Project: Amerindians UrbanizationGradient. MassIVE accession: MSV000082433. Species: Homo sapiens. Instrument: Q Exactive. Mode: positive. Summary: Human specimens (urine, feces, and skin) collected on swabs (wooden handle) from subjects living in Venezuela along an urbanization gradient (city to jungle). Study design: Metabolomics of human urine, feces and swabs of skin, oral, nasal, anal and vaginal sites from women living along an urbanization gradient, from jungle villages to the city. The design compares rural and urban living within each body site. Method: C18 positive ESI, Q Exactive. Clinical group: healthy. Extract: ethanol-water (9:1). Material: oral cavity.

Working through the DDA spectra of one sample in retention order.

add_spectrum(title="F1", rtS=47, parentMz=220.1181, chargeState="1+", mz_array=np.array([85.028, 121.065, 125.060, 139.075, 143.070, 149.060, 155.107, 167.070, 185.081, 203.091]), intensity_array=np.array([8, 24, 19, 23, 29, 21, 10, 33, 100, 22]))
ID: The ion is C9H18NO5+. (p = 1.00).
Peak formulas, by exact mass: 203.091 C9H15O5+; 185.081 C9H13O4+; 167.070 C9H11O3+; 149.060 C9H9O2+; 143.070 C7H11O3+; 139.075 C8H11O2+; 125.060 C7H9O2+; 121.065 C8H9O+; 85.028 C4H5O2+

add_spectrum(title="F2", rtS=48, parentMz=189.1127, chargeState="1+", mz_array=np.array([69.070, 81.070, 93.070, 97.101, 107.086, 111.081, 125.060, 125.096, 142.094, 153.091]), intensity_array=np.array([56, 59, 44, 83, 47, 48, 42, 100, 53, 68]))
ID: Ion C9H17O4+, likely [M+H]+ of C9H16O4; structure open. (p = 0.93).
Peak formulas, by exact mass: 153.091 C9H13O2+; 125.060 C7H9O2+; 111.081 C7H11O+; 107.086 C8H11+; 97.101 C7H13+; 93.070 C7H9+; 81.070 C6H9+; 69.070 C5H9+

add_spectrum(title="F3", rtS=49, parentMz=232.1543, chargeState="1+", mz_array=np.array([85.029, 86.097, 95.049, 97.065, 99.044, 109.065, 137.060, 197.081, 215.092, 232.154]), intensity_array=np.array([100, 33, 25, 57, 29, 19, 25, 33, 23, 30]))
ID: Lipid: CAR 4:0 (C11H21NO4, [M+H]+). Branching and the place of the chain on the backbone are not determined.
Peak formulas, by exact mass: 232.154 precursor; 137.060 C8H9O2+; 109.065 C7H9O+; 99.044 C5H7O2+; 97.065 C6H9O+; 95.049 C6H7O+; 86.097 C5H12N+; 85.029 C4H5O2+
